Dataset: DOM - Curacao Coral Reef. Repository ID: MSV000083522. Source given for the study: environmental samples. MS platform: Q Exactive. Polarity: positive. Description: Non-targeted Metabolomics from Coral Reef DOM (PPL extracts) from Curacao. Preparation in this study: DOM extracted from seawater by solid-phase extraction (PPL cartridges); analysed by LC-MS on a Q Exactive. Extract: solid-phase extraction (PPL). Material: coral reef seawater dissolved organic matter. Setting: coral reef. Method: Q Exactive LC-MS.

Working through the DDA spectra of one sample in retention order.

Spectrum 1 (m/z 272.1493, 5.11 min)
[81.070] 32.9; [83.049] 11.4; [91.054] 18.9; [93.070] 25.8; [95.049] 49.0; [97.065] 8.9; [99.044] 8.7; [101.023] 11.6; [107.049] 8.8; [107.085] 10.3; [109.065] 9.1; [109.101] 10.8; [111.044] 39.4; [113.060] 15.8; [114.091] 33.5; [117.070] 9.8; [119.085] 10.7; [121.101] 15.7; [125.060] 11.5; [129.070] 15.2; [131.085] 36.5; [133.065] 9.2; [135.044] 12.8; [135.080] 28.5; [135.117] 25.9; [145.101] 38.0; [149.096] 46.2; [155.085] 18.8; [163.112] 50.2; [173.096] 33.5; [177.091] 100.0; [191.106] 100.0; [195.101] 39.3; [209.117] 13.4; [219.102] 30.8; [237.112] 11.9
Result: Composition C13H22NO5+; not identified further. (p = 0.99).
Assigned peaks: 237.112 C13H17O4+ (H2O + NH3 lost) | 219.102 C13H15O3+ (2 H2O + NH3 lost) | 209.117 C12H17O3+ (CH5NO2 lost) | 195.101 C11H15O3+ (C2H7NO2 lost) | 191.106 C12H15O2+ (CH7NO3 lost) | 177.091 C11H13O2+ (C2H9NO3 lost) | 173.096 C12H13O+ (CH9NO4 lost) | 163.112 C11H15O+ | 155.085 C12H11+ | 149.096 C10H13O+ | 145.101 C11H13+ | 135.117 C10H15+ | 135.080 C9H11O+ | 135.044 C8H7O2+ | 133.065 C9H9O+ | 131.085 C10H11+ | 129.070 C10H9+ | 125.060 C7H9O2+ | 119.085 C9H11+ | 117.070 C9H9+ | 113.060 C6H9O2+ | 111.044 C6H7O2+ | 109.101 C8H13+ | 109.065 C7H9O+ | 107.085 C8H11+ | 107.049 C7H7O+ | 101.023 C4H5O3+ | 99.044 C5H7O2+ | 97.065 C6H9O+ | 95.049 C6H7O+ | 93.070 C7H9+ | 91.054 C7H7+ | 83.049 C5H7O+ | 81.070 C6H9+

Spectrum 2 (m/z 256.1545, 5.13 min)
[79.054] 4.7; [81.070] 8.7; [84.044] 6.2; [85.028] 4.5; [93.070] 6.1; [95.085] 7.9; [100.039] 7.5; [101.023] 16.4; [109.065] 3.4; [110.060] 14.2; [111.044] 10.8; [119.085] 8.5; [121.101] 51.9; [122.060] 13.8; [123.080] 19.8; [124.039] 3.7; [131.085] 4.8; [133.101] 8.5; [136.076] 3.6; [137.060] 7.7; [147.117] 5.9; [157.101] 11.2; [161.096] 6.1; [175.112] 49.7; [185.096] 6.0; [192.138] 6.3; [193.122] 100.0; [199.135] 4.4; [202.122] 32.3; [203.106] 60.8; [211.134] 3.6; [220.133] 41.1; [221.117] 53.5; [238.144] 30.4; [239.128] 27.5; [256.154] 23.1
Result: Composition C13H22NO4+; not identified further. (p = 1.00).
Assigned peaks: 256.154 precursor | 239.128 C13H19O4+ (NH3 lost) | 238.144 C13H20NO3+ (H2O lost) | 221.117 C13H17O3+ (H2O + NH3 lost) | 220.133 C13H18NO2+ (2 H2O lost) | 203.106 C13H15O2+ (2 H2O + NH3 lost) | 202.122 C13H16NO+ (3 H2O lost) | 193.122 C12H17O2+ (CH5NO2 lost) | 192.138 C12H18NO+ (CH2O2 + H2O lost) | 185.096 C13H13O+ (H9NO3 lost) | 175.112 C12H15O+ (CH7NO3 lost) | 161.096 C11H13O+ (C2H9NO3 lost) | 157.101 C12H13+ (CH9NO4 lost) | 147.117 C11H15+ | 137.060 C8H9O2+ | 133.101 C10H13+ | 131.085 C10H11+ | 123.080 C8H11O+ | 122.060 C7H8NO+ | 119.085 C9H11+ | 111.044 C6H7O2+ | 110.060 C6H8NO+ | 101.023 C4H5O3+ | 100.039 C4H6NO2+ | 95.085 C7H11+ | 93.070 C7H9+ | 85.028 C4H5O2+ | 84.044 C4H6NO+ | 81.070 C6H9+ | 79.054 C6H7+

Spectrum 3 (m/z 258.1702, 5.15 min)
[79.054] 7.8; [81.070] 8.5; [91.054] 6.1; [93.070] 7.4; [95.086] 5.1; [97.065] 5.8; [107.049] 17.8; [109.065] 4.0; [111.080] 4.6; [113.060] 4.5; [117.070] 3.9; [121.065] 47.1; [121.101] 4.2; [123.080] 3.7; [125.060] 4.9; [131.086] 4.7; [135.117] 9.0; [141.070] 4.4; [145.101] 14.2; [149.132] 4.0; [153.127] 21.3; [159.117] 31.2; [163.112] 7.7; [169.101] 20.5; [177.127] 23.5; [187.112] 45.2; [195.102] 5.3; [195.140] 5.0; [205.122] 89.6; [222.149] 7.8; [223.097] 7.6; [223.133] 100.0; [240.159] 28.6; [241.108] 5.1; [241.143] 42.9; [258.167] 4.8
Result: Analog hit: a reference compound | NC(CCCCCC(=O)O)CCCCC(=O)O | [M+H]+ | delta +12.0000 | +C. So [M+H]+ of C13H23NO4. The scaffold is a hypothesis.
Assigned peaks: 258.167 precursor | 241.143 C13H21O4+ (NH3 lost) | 223.133 C13H19O3+ (H2O + NH3 lost) | 205.122 C13H17O2+ (2 H2O + NH3 lost) | 187.112 C13H15O+ (H9NO3 lost) | 177.127 C12H17O+ (CH7NO3 lost) | 169.101 C13H13+ (H11NO4 lost) | 163.112 C11H15O+ (C2H9NO3 lost) | 159.117 C12H15+ (CH9NO4 lost) | 145.101 C11H13+ | 141.070 C11H9+ | 135.117 C10H15+ | 131.086 C10H11+ | 125.060 C7H9O2+ | 121.065 C8H9O+ | 117.070 C9H9+ | 113.060 C6H9O2+ | 111.080 C7H11O+ | 109.065 C7H9O+ | 107.049 C7H7O+ | 97.065 C6H9O+ | 95.086 C7H11+ | 93.070 C7H9+ | 91.054 C7H7+ | 81.070 C6H9+ | 79.054 C6H7+

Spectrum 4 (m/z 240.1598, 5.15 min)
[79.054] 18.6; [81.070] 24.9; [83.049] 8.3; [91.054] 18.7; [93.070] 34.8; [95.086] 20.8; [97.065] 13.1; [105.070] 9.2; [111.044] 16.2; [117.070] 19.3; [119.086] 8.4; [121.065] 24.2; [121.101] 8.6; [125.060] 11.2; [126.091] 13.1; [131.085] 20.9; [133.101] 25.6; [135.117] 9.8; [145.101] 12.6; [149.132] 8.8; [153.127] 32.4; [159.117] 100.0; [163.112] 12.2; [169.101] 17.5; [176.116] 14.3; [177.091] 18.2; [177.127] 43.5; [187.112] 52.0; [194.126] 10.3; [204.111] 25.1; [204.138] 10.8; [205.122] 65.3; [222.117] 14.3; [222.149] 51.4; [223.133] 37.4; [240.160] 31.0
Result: Composition C13H22NO3+; not identified further. (p = 0.99) Co-elutes with 3, which gives this ion as a fragment: possibly formed in the source.
Assigned peaks: 240.160 precursor | 223.133 C13H19O3+ (NH3 lost) | 222.149 C13H20NO2+ (H2O lost) | 205.122 C13H17O2+ (H2O + NH3 lost) | 204.138 C13H18NO+ (2 H2O lost) | 187.112 C13H15O+ (2 H2O + NH3 lost) | 177.127 C12H17O+ (CH5NO2 lost) | 177.091 C11H13O2+ (C2H9NO lost) | 169.101 C13H13+ (H9NO3 lost) | 163.112 C11H15O+ (C2H7NO2 lost) | 159.117 C12H15+ (CH7NO3 lost) | 153.127 C10H17O+ (C3H5NO2 lost) | 149.132 C11H17+ (C2H5NO3 lost) | 145.101 C11H13+ (C2H9NO3 lost) | 135.117 C10H15+ | 133.101 C10H13+ | 131.085 C10H11+ | 126.091 C7H12NO+ | 125.060 C7H9O2+ | 121.065 C8H9O+ | 119.086 C9H11+ | 117.070 C9H9+ | 111.044 C6H7O2+ | 105.070 C8H9+ | 97.065 C6H9O+ | 95.086 C7H11+ | 93.070 C7H9+ | 91.054 C7H7+ | 83.049 C5H7O+ | 81.070 C6H9+ | 79.054 C6H7+

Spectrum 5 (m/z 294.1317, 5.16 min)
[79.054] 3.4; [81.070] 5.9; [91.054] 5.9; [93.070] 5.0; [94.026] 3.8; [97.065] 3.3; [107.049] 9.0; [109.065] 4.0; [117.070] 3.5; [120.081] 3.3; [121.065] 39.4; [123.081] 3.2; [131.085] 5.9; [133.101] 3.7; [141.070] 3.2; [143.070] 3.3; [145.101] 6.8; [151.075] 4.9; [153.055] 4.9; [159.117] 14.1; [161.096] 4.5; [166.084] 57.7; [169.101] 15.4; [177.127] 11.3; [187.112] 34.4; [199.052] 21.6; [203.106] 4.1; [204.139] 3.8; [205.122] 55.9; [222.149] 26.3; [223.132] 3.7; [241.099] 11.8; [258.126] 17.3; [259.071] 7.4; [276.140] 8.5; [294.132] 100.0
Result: Composition C13H21NNaO5+; not identified further. Another ion of the same compound would help confirm this. (p = 0.96).
Assigned peaks: 294.132 precursor | 223.132 C13H19O3+ (H2NNaO2 lost) | 205.122 C13H17O2+ (H4NNaO3 lost) | 203.106 C13H15O2+ (H6NNaO3 lost) | 177.127 C12H17O+ | 166.084 C7H13NNaO2+ | 161.096 C11H13O+ | 159.117 C12H15+ | 153.055 C8H9O3+ | 151.075 C9H11O2+ | 145.101 C11H13+ | 143.070 C7H11O3+ | 141.070 C11H9+ | 133.101 C10H13+ | 131.085 C10H11+ | 123.081 C8H11O+ | 121.065 C8H9O+ | 120.081 C8H10N+ | 117.070 C9H9+ | 109.065 C7H9O+ | 107.049 C7H7O+ | 97.065 C6H9O+ | 94.026 C3H5NNaO+ | 93.070 C7H9+ | 91.054 C7H7+ | 81.070 C6H9+ | 79.054 C6H7+

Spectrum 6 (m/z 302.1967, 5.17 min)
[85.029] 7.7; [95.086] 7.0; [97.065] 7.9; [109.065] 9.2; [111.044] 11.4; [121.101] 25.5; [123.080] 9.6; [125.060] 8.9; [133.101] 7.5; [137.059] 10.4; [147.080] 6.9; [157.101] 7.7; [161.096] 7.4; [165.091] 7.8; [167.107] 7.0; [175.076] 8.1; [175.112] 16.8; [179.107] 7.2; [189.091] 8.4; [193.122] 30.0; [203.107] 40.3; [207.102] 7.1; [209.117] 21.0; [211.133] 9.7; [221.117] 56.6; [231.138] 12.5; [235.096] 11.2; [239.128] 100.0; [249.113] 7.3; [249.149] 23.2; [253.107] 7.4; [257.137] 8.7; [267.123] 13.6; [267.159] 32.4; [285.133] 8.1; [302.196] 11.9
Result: Likely formula C15H24O5 ([M+NH4]+, ion C15H28NO5+). (p = 0.90).
Assigned peaks: 302.196 precursor | 267.159 C15H23O4+ (H2O + NH3 lost) | 249.149 C15H21O3+ (2 H2O + NH3 lost) | 239.128 C13H19O4+ (C2H9NO lost) | 231.138 C15H19O2+ (H9NO3 lost) | 221.117 C13H17O3+ (C2H11NO2 lost) | 211.133 C12H19O3+ (C3H9NO2 lost) | 209.117 C12H17O3+ (C3H11NO2 lost) | 207.102 C12H15O3+ (C3H13NO2 lost) | 203.107 C13H15O2+ (C2H13NO3 lost) | 193.122 C12H17O2+ | 189.091 C12H13O2+ | 175.112 C12H15O+ | 167.107 C10H15O2+ | 165.091 C10H13O2+ | 161.096 C11H13O+ | 157.101 C12H13+ | 147.080 C10H11O+ | 137.059 C8H9O2+ | 133.101 C10H13+ | 125.060 C7H9O2+ | 123.080 C8H11O+ | 111.044 C6H7O2+ | 109.065 C7H9O+ | 97.065 C6H9O+ | 95.086 C7H11+ | 85.029 C4H5O2+

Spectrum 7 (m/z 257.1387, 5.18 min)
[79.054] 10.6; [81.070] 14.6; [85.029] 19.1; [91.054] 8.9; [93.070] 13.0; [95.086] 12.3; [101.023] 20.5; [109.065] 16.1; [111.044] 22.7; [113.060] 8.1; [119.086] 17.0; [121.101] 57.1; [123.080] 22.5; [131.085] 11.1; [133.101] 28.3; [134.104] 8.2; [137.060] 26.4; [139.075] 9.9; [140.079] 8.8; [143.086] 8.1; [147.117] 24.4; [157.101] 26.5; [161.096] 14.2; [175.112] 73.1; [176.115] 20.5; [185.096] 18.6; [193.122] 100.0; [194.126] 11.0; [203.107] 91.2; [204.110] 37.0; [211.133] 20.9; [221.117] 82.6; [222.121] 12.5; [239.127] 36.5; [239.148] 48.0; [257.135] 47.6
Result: Composition C13H21O5+; not identified further. (p = 1.00).
Assigned peaks: 257.135 precursor | 239.127 C13H19O4+ (H2O lost) | 221.117 C13H17O3+ (2 H2O lost) | 211.133 C12H19O3+ (CH2O2 lost) | 203.107 C13H15O2+ (3 H2O lost) | 193.122 C12H17O2+ (CH2O2 + H2O lost) | 185.096 C13H13O+ (H8O4 lost) | 175.112 C12H15O+ (CH6O4 lost) | 161.096 C11H13O+ (C2H8O4 lost) | 157.101 C12H13+ | 147.117 C11H15+ | 143.086 C11H11+ | 139.075 C8H11O2+ | 137.060 C8H9O2+ | 133.101 C10H13+ | 131.085 C10H11+ | 123.080 C8H11O+ | 119.086 C9H11+ | 113.060 C6H9O2+ | 111.044 C6H7O2+ | 109.065 C7H9O+ | 101.023 C4H5O3+ | 95.086 C7H11+ | 93.070 C7H9+ | 91.054 C7H7+ | 85.029 C4H5O2+ | 81.070 C6H9+ | 79.054 C6H7+

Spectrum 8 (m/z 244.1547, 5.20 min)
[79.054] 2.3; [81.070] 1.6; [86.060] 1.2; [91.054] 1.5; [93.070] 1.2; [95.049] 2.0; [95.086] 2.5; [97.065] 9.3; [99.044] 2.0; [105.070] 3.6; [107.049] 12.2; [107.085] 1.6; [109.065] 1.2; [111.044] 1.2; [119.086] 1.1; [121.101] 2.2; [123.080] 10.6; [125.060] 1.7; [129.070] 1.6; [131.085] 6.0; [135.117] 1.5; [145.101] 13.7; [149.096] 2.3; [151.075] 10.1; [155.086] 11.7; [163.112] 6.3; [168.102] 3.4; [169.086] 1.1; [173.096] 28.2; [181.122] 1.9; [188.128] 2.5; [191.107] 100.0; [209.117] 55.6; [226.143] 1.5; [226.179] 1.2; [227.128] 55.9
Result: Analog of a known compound (NC(CCCCCC(=O)O)CCCCC(=O)O); mass difference -2.0157, -H2. Likely C12H21NO4, observed as [M+H]+. The link is tentative.
Assigned peaks: 227.128 C12H19O4+ (NH3 lost) | 209.117 C12H17O3+ (H2O + NH3 lost) | 191.107 C12H15O2+ (2 H2O + NH3 lost) | 173.096 C12H13O+ (H9NO3 lost) | 163.112 C11H15O+ (CH7NO3 lost) | 155.086 C12H11+ (H11NO4 lost) | 149.096 C10H13O+ (C2H9NO3 lost) | 145.101 C11H13+ (CH9NO4 lost) | 131.085 C10H11+ | 129.070 C10H9+ | 125.060 C7H9O2+ | 119.086 C9H11+ | 111.044 C6H7O2+ | 109.065 C7H9O+ | 107.085 C8H11+ | 107.049 C7H7O+ | 105.070 C8H9+ | 97.065 C6H9O+ | 95.086 C7H11+ | 95.049 C6H7O+ | 93.070 C7H9+ | 91.054 C7H7+ | 81.070 C6H9+ | 79.054 C6H7+

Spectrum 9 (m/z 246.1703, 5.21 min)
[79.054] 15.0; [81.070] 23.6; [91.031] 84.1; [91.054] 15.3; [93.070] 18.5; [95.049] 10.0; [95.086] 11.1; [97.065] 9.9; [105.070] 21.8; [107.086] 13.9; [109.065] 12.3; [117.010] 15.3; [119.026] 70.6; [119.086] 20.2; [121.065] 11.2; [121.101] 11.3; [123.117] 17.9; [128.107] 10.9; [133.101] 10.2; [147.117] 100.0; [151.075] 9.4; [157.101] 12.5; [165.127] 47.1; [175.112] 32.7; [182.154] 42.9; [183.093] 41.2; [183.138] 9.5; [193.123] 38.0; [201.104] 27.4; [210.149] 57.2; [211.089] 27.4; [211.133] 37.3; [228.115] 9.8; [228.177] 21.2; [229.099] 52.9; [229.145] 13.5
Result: Composition C12H24NO4+; not identified further. (p = 1.00).
Assigned peaks: 211.133 C12H19O3+ (H2O + NH3 lost) | 210.149 C12H20NO2+ (2 H2O lost) | 193.123 C12H17O2+ (2 H2O + NH3 lost) | 183.138 C11H19O2+ (CH5NO2 lost) | 182.154 C11H20NO+ (CH2O2 + H2O lost) | 175.112 C12H15O+ (H9NO3 lost) | 165.127 C11H17O+ (CH7NO3 lost) | 157.101 C12H13+ (H11NO4 lost) | 151.075 C9H11O2+ (C3H13NO2 lost) | 147.117 C11H15+ (CH9NO4 lost) | 133.101 C10H13+ | 128.107 C7H14NO+ | 123.117 C9H15+ | 121.065 C8H9O+ | 119.086 C9H11+ | 109.065 C7H9O+ | 107.086 C8H11+ | 105.070 C8H9+ | 97.065 C6H9O+ | 95.086 C7H11+ | 95.049 C6H7O+ | 93.070 C7H9+ | 91.054 C7H7+ | 81.070 C6H9+ | 79.054 C6H7+

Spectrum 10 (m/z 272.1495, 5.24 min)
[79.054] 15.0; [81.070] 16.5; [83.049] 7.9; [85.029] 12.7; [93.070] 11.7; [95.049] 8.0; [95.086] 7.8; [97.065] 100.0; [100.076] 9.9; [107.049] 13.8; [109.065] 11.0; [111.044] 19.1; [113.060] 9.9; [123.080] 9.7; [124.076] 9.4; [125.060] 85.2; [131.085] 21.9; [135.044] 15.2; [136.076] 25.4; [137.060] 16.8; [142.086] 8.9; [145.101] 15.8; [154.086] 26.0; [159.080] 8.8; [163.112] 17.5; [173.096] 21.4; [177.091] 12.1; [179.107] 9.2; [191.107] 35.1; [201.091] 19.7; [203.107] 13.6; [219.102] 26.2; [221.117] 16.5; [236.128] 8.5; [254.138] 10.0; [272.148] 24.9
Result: Composition C13H22NO5+; not identified further. (p = 0.98).
Assigned peaks: 272.148 precursor | 254.138 C13H20NO4+ (H2O lost) | 236.128 C13H18NO3+ (2 H2O lost) | 219.102 C13H15O3+ (2 H2O + NH3 lost) | 201.091 C13H13O2+ (H9NO3 lost) | 191.107 C12H15O2+ (CH7NO3 lost) | 179.107 C11H15O2+ (C2H7NO3 lost) | 177.091 C11H13O2+ (C2H9NO3 lost) | 173.096 C12H13O+ (CH9NO4 lost) | 163.112 C11H15O+ | 159.080 C11H11O+ | 154.086 C8H12NO2+ | 145.101 C11H13+ | 137.060 C8H9O2+ | 135.044 C8H7O2+ | 131.085 C10H11+ | 125.060 C7H9O2+ | 123.080 C8H11O+ | 113.060 C6H9O2+ | 111.044 C6H7O2+ | 109.065 C7H9O+ | 107.049 C7H7O+ | 97.065 C6H9O+ | 95.086 C7H11+ | 95.049 C6H7O+ | 93.070 C7H9+ | 85.029 C4H5O2+ | 83.049 C5H7O+ | 81.070 C6H9+ | 79.054 C6H7+

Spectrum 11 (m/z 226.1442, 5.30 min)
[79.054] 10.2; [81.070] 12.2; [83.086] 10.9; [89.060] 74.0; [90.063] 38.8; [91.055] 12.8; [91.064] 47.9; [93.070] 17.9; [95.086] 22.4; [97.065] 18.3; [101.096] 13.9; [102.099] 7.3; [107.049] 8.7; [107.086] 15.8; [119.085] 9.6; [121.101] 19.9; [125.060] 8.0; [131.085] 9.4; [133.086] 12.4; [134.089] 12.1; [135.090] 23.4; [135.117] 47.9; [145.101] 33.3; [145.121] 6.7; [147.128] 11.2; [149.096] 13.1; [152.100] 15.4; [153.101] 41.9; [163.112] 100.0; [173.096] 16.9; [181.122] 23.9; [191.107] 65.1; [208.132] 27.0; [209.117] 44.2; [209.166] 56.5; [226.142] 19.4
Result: Composition C12H20NO3+; not identified further. (p = 0.94).
Assigned peaks: 226.142 precursor | 209.117 C12H17O3+ (NH3 lost) | 208.132 C12H18NO2+ (H2O lost) | 191.107 C12H15O2+ (H2O + NH3 lost) | 181.122 C11H17O2+ (CH3NO lost) | 173.096 C12H13O+ (2 H2O + NH3 lost) | 163.112 C11H15O+ (CH5NO2 lost) | 149.096 C10H13O+ (C2H7NO2 lost) | 145.121 C8H17O2+ (C4H3NO lost) | 145.101 C11H13+ (CH7NO3 lost) | 135.117 C10H15+ (C2H5NO3 lost) | 131.085 C10H11+ (C2H9NO3 lost) | 125.060 C7H9O2+ | 119.085 C9H11+ | 107.086 C8H11+ | 107.049 C7H7O+ | 101.096 C6H13O+ | 97.065 C6H9O+ | 95.086 C7H11+ | 93.070 C7H9+ | 91.055 C7H7+ | 83.086 C6H11+ | 81.070 C6H9+ | 79.054 C6H7+

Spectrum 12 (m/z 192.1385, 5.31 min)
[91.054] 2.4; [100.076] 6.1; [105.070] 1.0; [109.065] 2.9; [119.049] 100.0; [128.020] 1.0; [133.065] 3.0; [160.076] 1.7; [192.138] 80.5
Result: Putatively DEET (C12H17NO, [M+H]+): CCN(CC)C(=O)c1cccc(C)c1. Compound class: Benzenoids > Benzene and substituted derivatives.
Assigned peaks: 192.138 precursor | 133.065 C9H9O+ (C3H9N lost) | 119.049 C8H7O+ (*C(=O)c1cccc(C)c1) | 109.065 C7H9O+ (C5H9N lost) | 105.070 C8H9+ (C4H9NO lost) | 100.076 C5H10NO+ (*C(=O)N(CC)CC) | 91.054 C7H7+ (*c1cccc(C)c1)

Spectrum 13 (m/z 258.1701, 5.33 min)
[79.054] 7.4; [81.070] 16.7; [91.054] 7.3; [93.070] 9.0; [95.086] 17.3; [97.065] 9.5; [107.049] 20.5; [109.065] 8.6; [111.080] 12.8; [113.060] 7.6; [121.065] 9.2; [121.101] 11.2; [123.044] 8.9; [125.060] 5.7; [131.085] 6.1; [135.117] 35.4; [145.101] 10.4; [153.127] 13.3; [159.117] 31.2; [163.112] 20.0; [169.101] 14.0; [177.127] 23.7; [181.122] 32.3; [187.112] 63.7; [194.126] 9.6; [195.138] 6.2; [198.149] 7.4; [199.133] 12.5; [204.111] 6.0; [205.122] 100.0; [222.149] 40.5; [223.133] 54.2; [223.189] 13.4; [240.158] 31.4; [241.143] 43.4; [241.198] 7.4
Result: Composition C13H24NO4+; not identified further. (p = 1.00).
Assigned peaks: 241.143 C13H21O4+ (NH3 lost) | 240.158 C13H22NO3+ (H2O lost) | 223.133 C13H19O3+ (H2O + NH3 lost) | 222.149 C13H20NO2+ (2 H2O lost) | 205.122 C13H17O2+ (2 H2O + NH3 lost) | 199.133 C11H19O3+ (C2H5NO lost) | 198.149 C11H20NO2+ (C2H4O2 lost) | 195.138 C12H19O2+ (CH5NO2 lost) | 187.112 C13H15O+ (H9NO3 lost) | 181.122 C11H17O2+ (C2H7NO2 lost) | 177.127 C12H17O+ (CH7NO3 lost) | 169.101 C13H13+ (H11NO4 lost) | 163.112 C11H15O+ (C2H9NO3 lost) | 159.117 C12H15+ (CH9NO4 lost) | 153.127 C10H17O+ | 145.101 C11H13+ | 135.117 C10H15+ | 131.085 C10H11+ | 125.060 C7H9O2+ | 123.044 C7H7O2+ | 121.065 C8H9O+ | 113.060 C6H9O2+ | 111.080 C7H11O+ | 109.065 C7H9O+ | 107.049 C7H7O+ | 97.065 C6H9O+ | 95.086 C7H11+ | 93.070 C7H9+ | 91.054 C7H7+ | 81.070 C6H9+ | 79.054 C6H7+

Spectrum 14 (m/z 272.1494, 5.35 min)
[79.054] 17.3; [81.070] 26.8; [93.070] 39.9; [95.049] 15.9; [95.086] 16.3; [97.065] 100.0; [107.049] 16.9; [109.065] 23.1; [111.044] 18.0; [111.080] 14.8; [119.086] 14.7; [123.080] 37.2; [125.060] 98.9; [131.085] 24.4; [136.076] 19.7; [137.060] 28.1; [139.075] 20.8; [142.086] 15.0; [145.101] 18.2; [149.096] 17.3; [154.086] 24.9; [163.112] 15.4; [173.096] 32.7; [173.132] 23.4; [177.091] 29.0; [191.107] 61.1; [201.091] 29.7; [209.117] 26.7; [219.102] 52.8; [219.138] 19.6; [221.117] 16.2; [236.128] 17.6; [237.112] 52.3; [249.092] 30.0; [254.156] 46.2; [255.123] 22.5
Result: Composition C13H22NO5+; not identified further. (p = 0.98).
Assigned peaks: 255.123 C13H19O5+ (NH3 lost) | 237.112 C13H17O4+ (H2O + NH3 lost) | 236.128 C13H18NO3+ (2 H2O lost) | 219.102 C13H15O3+ (2 H2O + NH3 lost) | 209.117 C12H17O3+ (CH5NO2 lost) | 201.091 C13H13O2+ (H9NO3 lost) | 191.107 C12H15O2+ (CH7NO3 lost) | 177.091 C11H13O2+ (C2H9NO3 lost) | 173.096 C12H13O+ (CH9NO4 lost) | 163.112 C11H15O+ | 154.086 C8H12NO2+ | 149.096 C10H13O+ | 145.101 C11H13+ | 139.075 C8H11O2+ | 137.060 C8H9O2+ | 131.085 C10H11+ | 125.060 C7H9O2+ | 123.080 C8H11O+ | 119.086 C9H11+ | 111.080 C7H11O+ | 111.044 C6H7O2+ | 109.065 C7H9O+ | 107.049 C7H7O+ | 97.065 C6H9O+ | 95.086 C7H11+ | 95.049 C6H7O+ | 93.070 C7H9+ | 81.070 C6H9+ | 79.054 C6H7+

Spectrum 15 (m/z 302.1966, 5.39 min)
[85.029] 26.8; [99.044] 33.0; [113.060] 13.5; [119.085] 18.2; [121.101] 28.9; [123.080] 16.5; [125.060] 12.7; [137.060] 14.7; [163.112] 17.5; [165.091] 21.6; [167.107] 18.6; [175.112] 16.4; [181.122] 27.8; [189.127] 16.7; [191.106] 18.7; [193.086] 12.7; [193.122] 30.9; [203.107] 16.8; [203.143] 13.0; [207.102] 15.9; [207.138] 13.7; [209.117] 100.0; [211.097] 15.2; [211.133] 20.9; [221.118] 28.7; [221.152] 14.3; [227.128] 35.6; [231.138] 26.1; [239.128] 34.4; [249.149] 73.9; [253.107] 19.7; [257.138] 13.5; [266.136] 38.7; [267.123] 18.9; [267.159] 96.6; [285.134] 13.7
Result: Likely formula C15H24O5 ([M+NH4]+, ion C15H28NO5+). (p = 0.95).
Assigned peaks: 267.159 C15H23O4+ (H2O + NH3 lost) | 257.138 C13H21O5+ (C2H7N lost) | 249.149 C15H21O3+ (2 H2O + NH3 lost) | 239.128 C13H19O4+ (C2H9NO lost) | 231.138 C15H19O2+ (H9NO3 lost) | 227.128 C12H19O4+ (C3H9NO lost) | 221.118 C13H17O3+ (C2H11NO2 lost) | 211.133 C12H19O3+ (C3H9NO2 lost) | 209.117 C12H17O3+ (C3H11NO2 lost) | 207.138 C13H19O2+ (C2H9NO3 lost) | 207.102 C12H15O3+ (C3H13NO2 lost) | 203.143 C14H19O+ (CH9NO4 lost) | 203.107 C13H15O2+ (C2H13NO3 lost) | 193.122 C12H17O2+ | 191.106 C12H15O2+ | 189.127 C13H17O+ | 181.122 C11H17O2+ | 175.112 C12H15O+ | 167.107 C10H15O2+ | 165.091 C10H13O2+ | 163.112 C11H15O+ | 137.060 C8H9O2+ | 125.060 C7H9O2+ | 123.080 C8H11O+ | 119.085 C9H11+ | 113.060 C6H9O2+ | 99.044 C5H7O2+ | 85.029 C4H5O2+

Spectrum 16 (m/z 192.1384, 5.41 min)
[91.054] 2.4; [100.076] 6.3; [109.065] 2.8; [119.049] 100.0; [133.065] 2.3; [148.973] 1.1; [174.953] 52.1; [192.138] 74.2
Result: Composition C12H18NO+; not identified further. (p = 1.00).
Assigned peaks: 192.138 precursor | 119.049 C8H7O+ (C4H11N lost) | 100.076 C5H10NO+ (C7H8 lost)

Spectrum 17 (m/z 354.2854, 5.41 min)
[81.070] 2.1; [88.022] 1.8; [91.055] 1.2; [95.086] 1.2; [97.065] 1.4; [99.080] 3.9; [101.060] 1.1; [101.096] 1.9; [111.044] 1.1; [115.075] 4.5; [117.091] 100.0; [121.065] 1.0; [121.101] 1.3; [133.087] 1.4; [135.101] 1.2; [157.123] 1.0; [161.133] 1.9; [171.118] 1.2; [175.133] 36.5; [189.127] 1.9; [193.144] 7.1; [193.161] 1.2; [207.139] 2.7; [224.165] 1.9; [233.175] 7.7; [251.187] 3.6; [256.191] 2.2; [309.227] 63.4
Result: Likely formula C17H36O6 ([M+NH4]+, ion C17H40NO6+). Likely class: Organooxygen compounds. (p = 0.98).
Possible structures for C17H36O6 [M+NH4]+ (probability): CCOCC(C)OCC(C)OCC(C)OCC(C)OCC(C)O, p=43% | CCOC(C)COC(C)COC(C)COC(C)COC(C)CO, p=11% | CCOCCCOCCCOCCCOCCCOCCCO (in silico), p=3% | something else, p=43%
Assigned peaks: 309.227 C15H33O6+ (C2H7N lost) | 193.144 C9H21O4+ | 175.133 C9H19O3+ | 117.091 C6H13O2+ | 115.075 C6H11O2+

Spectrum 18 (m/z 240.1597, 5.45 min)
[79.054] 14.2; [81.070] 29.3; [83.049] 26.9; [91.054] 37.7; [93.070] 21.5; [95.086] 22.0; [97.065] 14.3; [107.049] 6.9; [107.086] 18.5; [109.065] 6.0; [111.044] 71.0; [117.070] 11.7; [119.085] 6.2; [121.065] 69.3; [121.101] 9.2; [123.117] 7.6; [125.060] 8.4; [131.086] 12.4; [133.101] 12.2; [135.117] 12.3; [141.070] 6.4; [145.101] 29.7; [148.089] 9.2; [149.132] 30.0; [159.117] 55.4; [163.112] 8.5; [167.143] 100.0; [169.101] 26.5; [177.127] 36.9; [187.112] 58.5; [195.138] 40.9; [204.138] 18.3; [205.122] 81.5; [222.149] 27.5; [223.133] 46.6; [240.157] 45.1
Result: Composition C13H22NO3+; not identified further. (p = 0.99).
Assigned peaks: 240.157 precursor | 223.133 C13H19O3+ (NH3 lost) | 222.149 C13H20NO2+ (H2O lost) | 205.122 C13H17O2+ (H2O + NH3 lost) | 204.138 C13H18NO+ (2 H2O lost) | 195.138 C12H19O2+ (CH3NO lost) | 187.112 C13H15O+ (2 H2O + NH3 lost) | 177.127 C12H17O+ (CH5NO2 lost) | 169.101 C13H13+ (H9NO3 lost) | 167.143 C11H19O+ (C2H3NO2 lost) | 163.112 C11H15O+ (C2H7NO2 lost) | 159.117 C12H15+ (CH7NO3 lost) | 149.132 C11H17+ (C2H5NO3 lost) | 145.101 C11H13+ (C2H9NO3 lost) | 141.070 C11H9+ (C2H13NO3 lost) | 135.117 C10H15+ | 133.101 C10H13+ | 131.086 C10H11+ | 125.060 C7H9O2+ | 123.117 C9H15+ | 121.065 C8H9O+ | 119.085 C9H11+ | 117.070 C9H9+ | 111.044 C6H7O2+ | 109.065 C7H9O+ | 107.086 C8H11+ | 107.049 C7H7O+ | 97.065 C6H9O+ | 95.086 C7H11+ | 93.070 C7H9+ | 91.054 C7H7+ | 83.049 C5H7O+ | 81.070 C6H9+ | 79.054 C6H7+
